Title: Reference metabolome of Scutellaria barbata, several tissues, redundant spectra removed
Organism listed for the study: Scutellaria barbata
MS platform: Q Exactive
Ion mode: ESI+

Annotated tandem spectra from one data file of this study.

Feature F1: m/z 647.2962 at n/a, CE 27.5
124.039 | 100 C6H6NO2+
524.264 | 14 C30H38NO7+
80.050 | 5 C5H6N+
96.045 | 4
-> Likely formula C36H42N2O9 ([M+H]+, ion C36H43N2O9+). Class: Prenol lipids. Estimated probability 0.95.
Structure candidates for C36H42N2O9 [M+H]+, most likely first: CC1=CCC(OC(=O)c2cccnc2)C2C1(C)C(OC(=O)c1cccnc1)C(OC(=O)C(C)C)C1(C)OC3(CCC21C)COC(=O)C3 (in silico): 16%; CC1=CCCC2C1(C)C(OC(=O)c1cccnc1)C(OC(=O)C(C)C)C1(C)OC3(COC(=O)C3)CC(OC(=O)c3cccnc3)C21C (in silico): 5%; something else: 79%

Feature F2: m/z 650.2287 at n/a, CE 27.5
149.023 | 100 C8H5O3+
223.096 | 15 C12H15O4+
85.029 | 14 C4H5O2+
127.039 | 7 C6H7O3+
167.034 | 7 C8H7O4+
105.019 | 7 C3H5O4+
87.008 | 6 C3H3O3+
69.034 | 5 C4H5O+
97.029 | 5 C5H5O2+
109.029 | 5 C6H5O2+
-> Best formula C27H36O17 as [M+NH4]+; not identified further.

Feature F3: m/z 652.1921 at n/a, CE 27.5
616.171 | 100 C34H21F3N7O2+ loss of 2 H2O
131.049 | 56 C9H7O+
280.060 | 37
384.123 | 36
652.190 | 30 C34H25F3N7O4+ precursor
634.182 | 28 C34H23F3N7O3+ loss of H2O
70.066 | 18 C4H8N+
115.054 | 17 C9H7+
81.045 | 16
103.055 | 15
-> Ion C34H25F3N7O4+; neutral C34H24F3N7O4, RDBE 25; structure open.

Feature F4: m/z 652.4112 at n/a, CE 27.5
89.060 | 100 C4H9O2+
133.086 | 59 C6H13O3+
177.112 | 20 C8H17O4+
87.045 | 13 C4H7O2+
131.070 | 5 C6H11O3+
221.138 | 4 C10H21O5+
-> Tentative: HO-PEG14-OH (C28H58O15, [M+NH4]+), OCCOCCOCCOCCOCCOCCOCCOCCOCCOCCOCCOCCOCCOCCO, or a close isomer.

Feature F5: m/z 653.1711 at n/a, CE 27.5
287.055 | 100 C15H11O6+
491.118 | 13 C23H23O12+
288.058 | 4
-> Likely formula C29H33O17 ([M]+, ion C29H33O17+). Class: Flavonoids. Estimated probability 0.97.
Structure candidates for C29H33O17 [M]+, most likely first: CC(=O)OCC1OC(Oc2cc(O)cc3[o+]c(-c4ccc(O)c(O)c4)c(OC4OC(CO)C(O)C(O)C4O)cc23)C(O)C(O)C1O: 13%; Cyanidin 3-(6''-acetylglucoside)-5-glucoside, CC(=O)OCC1OC(Oc2cc3c(OC4OC(CO)C(O)C(O)C4O)cc(O)cc3[o+]c2-c2ccc(O)c(O)c2)C(O)C(O)C1O: 4%; something else: 83%

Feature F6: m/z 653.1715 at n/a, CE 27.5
315.086 | 100 C17H15O6+
491.118 | 15 C23H23O12+
300.063 | 14 C16H12O6+•
271.060 | 9 C15H11O5+
299.055 | 8 C16H11O6+
282.052 | 5
316.090 | 4
254.057 | 4
-> Likely formula C29H32O17 ([M+H]+, ion C29H33O17+). Estimated probability 0.87.

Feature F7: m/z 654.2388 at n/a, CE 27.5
175.075 | 100 C11H11O2+
137.060 | 90 C8H9O2+
205.086 | 90 C12H13O3+
85.029 | 62 C4H5O2+
371.149 | 54 C21H23O6+
187.075 | 50 C12H11O2+
173.060 | 49 C11H9O2+
217.086 | 47 C13H13O3+
235.096 | 47 C13H15O4+
167.070 | 45 C9H11O3+
-> Likely formula C30H36O15 ([M+NH4]+, ion C30H40NO15+). Class: Lignan glycosides. Estimated probability 1.00.

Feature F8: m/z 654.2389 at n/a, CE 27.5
167.070 | 100 C9H11O3+
341.138 | 34 C20H21O5+
175.075 | 21 C11H11O2+
187.075 | 16 C12H11O2+
353.138 | 13 C21H21O5+
85.029 | 12 C4H5O2+
281.117 | 9 C18H17O3+
161.060 | 9 C10H9O2+
191.070 | 8 C11H11O3+
107.050 | 7 C7H7O+
-> Likely formula C30H36O15 ([M+NH4]+, ion C30H40NO15+). Class: 2-arylbenzofuran flavonoids. Estimated probability 0.99.

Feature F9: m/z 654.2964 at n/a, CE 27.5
133.101 | 100 C10H13+
191.143 | 54 C13H19O+
107.086 | 51 C8H11+
175.148 | 50 C13H19+
173.133 | 37 C13H17+
105.070 | 20 C8H9+
131.086 | 13 C10H11+
119.086 | 12 C9H11+
121.101 | 10 C9H13+
91.055 | 9 C7H7+
-> Likely formula C28H44O16 ([M+NH4]+, ion C28H48NO16+). Estimated probability 0.94.

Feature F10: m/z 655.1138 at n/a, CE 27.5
303.050 | 100 C15H11O7+
169.013 | 30 C7H5O5+
479.082 | 8 C21H19O13+
655.114 | 7 C27H27O19+ precursor
107.049 | 6 C7H7O+
304.053 | 3
-> Likely formula C27H26O19 ([M+H]+, ion C27H27O19+). Estimated probability 0.99.

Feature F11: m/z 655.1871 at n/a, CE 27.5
331.081 | 100 C17H15O7+
298.047 | 18 C16H10O6+•
270.052 | 15 C15H10O5+•
97.029 | 9 C5H5O2+
316.057 | 8
493.133 | 8 C23H25O12+
287.055 | 4 C15H11O6+
315.049 | 4
332.084 | 4
-> Ion formula C29H35O17+; adduct and structure open. Class: Flavonoids. Estimated probability 1.00.

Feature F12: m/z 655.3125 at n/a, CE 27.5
549.249 | 100 C33H33N4O4+
609.271 | 63 C35H37N4O6+ loss of C2H6O
521.256 | 62
595.292 | 54 C35H39N4O5+ loss of C2H4O2
105.070 | 51 C8H9+
435.219 | 44 C28H27N4O+
434.209 | 27
462.201 | 26 C26H28N3O5+
433.205 | 26 C30H27NO2+•
463.210 | 19 C26H29N3O5+•
-> Likely formula C37H42N4O7 ([M+H]+, ion C37H43N4O7+). Class: Tetrapyrroles and derivatives. Estimated probability 0.92.
